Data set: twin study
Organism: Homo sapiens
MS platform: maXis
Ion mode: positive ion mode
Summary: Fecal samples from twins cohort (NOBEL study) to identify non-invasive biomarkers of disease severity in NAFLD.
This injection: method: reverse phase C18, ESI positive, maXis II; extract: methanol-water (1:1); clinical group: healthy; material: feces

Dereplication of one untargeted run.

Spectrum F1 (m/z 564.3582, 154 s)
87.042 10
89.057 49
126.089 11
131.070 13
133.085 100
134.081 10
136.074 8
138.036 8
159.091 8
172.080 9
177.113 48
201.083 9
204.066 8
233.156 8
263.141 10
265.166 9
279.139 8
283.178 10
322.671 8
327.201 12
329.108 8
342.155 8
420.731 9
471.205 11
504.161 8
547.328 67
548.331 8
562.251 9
The ion is C24H54NO13+. Class: Organooxygen compounds.
Fragment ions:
- m/z 131.070 C6H11O3+
- m/z 133.085 C6H13O3+
- m/z 177.113 C11H15NO+•
- m/z 263.141 C19H19O+
- m/z 327.201 C14H31O8+
- m/z 547.328 C24H51O13+ loss of NH3

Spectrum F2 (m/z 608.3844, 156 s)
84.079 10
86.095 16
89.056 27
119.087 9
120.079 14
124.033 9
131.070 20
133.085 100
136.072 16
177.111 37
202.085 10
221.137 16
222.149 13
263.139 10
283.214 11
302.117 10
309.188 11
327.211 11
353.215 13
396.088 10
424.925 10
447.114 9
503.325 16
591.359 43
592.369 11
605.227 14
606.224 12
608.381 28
HO-PEG13-OH, OCCOCCOCCOCCOCCOCCOCCOCCOCCOCCOCCOCCOCCO; C26H54O14, [M+NH4]+. No standard was run. Class: Organooxygen compounds.
Ranked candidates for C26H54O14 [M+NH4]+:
- 1.00 HO-PEG13-OH, OCCOCCOCCOCCOCCOCCOCCOCCOCCOCCOCCOCCOCCO
- 0.00 not listed
Fragment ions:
- m/z 131.070 C6H11O3+
- m/z 133.085 C6H13O3+ (*CCOCCOCCO)
- m/z 177.111 C8H17O4+ (*CCOCCOCCOCCO)
- m/z 202.085 C12H12NO2+
- m/z 221.137 C10H21O5+ (*CCOCCOCCOCCOCCO)
- m/z 222.149 C13H20NO2+
- m/z 309.188 C14H29O7+ (*CCOCCOCCOCCOCCOCCOCCO)
- m/z 327.211 C25H27+
- m/z 591.359 C26H55O14+ loss of NH3
- m/z 608.381 precursor

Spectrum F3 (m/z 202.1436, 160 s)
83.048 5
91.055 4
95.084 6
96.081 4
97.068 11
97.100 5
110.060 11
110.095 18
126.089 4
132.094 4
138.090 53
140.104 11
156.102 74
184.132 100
Likely formula C10H19NO3 ([M+H]+, ion C10H20NO3+).
Ranked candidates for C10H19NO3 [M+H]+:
- 0.08 3-(3-ethoxy-2-hydroxypropyl)piperidin-2-one, CCOCC(O)CC1CCCNC1=O
- 0.07 4-(2-ethoxyethyl)piperidine-4-carboxylic acid, CCOCCC1(C(=O)O)CCNCC1
- 0.85 not listed
Fragment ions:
- m/z 91.055 C7H7+
- m/z 97.100 C7H13+
- m/z 110.060 C6H8NO+ loss of C4H12O2
- m/z 110.095 C7H12N+ loss of C3H8O3
- m/z 138.090 C8H12NO+ loss of C2H8O2
- m/z 156.102 C8H14NO2+ loss of C2H6O
- m/z 184.132 C10H18NO2+ loss of H2O

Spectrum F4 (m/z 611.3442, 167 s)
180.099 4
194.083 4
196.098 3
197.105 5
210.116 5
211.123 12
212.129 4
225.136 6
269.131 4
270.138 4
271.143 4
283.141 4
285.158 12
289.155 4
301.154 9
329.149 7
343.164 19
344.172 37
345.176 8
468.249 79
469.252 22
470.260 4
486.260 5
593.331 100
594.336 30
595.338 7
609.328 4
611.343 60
Likely formula C33H46N4O7 ([M+H]+, ion C33H47N4O7+).
Fragment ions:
- m/z 197.105 C13H13N2+
- m/z 211.123 C14H15N2+
- m/z 225.136 C15H17N2+
- m/z 269.131 C21H17+
- m/z 271.143 C16H19N2O2+
- m/z 283.141 C17H19N2O2+
- m/z 285.158 C17H21N2O2+
- m/z 301.154 C17H21N2O3+
- m/z 329.149 C18H21N2O4+
- m/z 343.164 C19H23N2O4+
- m/z 344.172 C22H22N3O+
- m/z 593.331 C33H45N4O6+ loss of H2O
- m/z 611.343 precursor

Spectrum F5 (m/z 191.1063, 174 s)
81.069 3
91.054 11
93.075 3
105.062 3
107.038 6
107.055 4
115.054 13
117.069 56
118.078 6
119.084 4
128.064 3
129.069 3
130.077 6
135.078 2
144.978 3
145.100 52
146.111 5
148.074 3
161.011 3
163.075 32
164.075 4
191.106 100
The ion is C12H15O2+. Possibly formed in the source.
Fragment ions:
- m/z 81.069 C6H9+
- m/z 91.054 C7H7+
- m/z 115.054 C9H7+ loss of C3H8O2
- m/z 117.069 C9H9+ loss of C3H6O2
- m/z 119.084 C9H11+ loss of C3H4O2
- m/z 129.069 C10H9+ loss of C2H6O2
- m/z 130.077 C10H10+•
- m/z 145.100 C11H13+ loss of CH2O2
- m/z 163.075 C10H11O2+ loss of C2H4
- m/z 191.106 precursor

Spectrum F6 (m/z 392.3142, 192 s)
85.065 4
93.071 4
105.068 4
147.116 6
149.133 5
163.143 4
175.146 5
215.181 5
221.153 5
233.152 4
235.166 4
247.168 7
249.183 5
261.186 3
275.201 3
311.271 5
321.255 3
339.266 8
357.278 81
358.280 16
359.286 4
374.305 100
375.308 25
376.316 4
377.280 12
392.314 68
Likely formula C24H41NO3 ([M+H]+, ion C24H42NO3+).
Ranked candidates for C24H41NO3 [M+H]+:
- 0.11 CC(CCC(=O)O)C1CCC2C3C(O)CC4CC(N)CCC4(C)C3CCC12C
- 0.08 CC(CCC(=O)O)C1CCC2C3CCC4CC(N)CCC4(C)C3CC(O)C12C
- 0.81 not listed
Fragment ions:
- m/z 147.116 C11H15+
- m/z 175.146 C13H19+
- m/z 221.153 C14H21O2+
- m/z 247.168 C16H23O2+
- m/z 249.183 C16H25O2+
- m/z 311.271 C23H35+ loss of CH7NO3
- m/z 339.266 C24H35O+ loss of 2 H2O + NH3
- m/z 357.278 C24H37O2+ loss of H2O + NH3
- m/z 374.305 C24H40NO2+ loss of H2O
- m/z 392.314 precursor

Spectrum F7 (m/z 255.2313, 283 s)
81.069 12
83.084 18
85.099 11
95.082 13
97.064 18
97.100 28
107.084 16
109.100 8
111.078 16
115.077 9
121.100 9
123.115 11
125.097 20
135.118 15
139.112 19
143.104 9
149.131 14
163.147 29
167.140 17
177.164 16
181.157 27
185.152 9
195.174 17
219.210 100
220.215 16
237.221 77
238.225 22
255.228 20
The ion is C16H31O2+.
Fragment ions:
- m/z 81.069 C6H9+
- m/z 83.084 C6H11+
- m/z 97.064 C6H9O+
- m/z 97.100 C7H13+
- m/z 109.100 C8H13+
- m/z 121.100 C9H13+
- m/z 139.112 C9H15O+
- m/z 181.157 C12H21O+ loss of C4H10O
- m/z 185.152 C11H21O2+ loss of C5H10
- m/z 195.174 C13H23O+ loss of C3H8O
- m/z 219.210 C16H27+ loss of 2 H2O
- m/z 237.221 C16H29O+ loss of H2O
- m/z 255.228 precursor

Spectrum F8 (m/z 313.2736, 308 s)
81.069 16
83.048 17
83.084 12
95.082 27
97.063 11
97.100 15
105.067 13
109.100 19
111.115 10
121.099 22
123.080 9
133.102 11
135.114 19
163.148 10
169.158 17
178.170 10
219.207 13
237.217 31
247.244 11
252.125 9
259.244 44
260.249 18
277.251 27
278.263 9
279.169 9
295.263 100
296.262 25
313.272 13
The ion is C19H37O3+.
Fragment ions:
- m/z 81.069 C6H9+
- m/z 83.048 C5H7O+
- m/z 83.084 C6H11+
- m/z 97.100 C7H13+
- m/z 109.100 C8H13+
- m/z 123.080 C8H11O+
- m/z 169.158 C11H21O+
- m/z 277.251 C19H33O+ loss of 2 H2O
- m/z 295.263 C19H35O2+ loss of H2O
- m/z 313.272 precursor
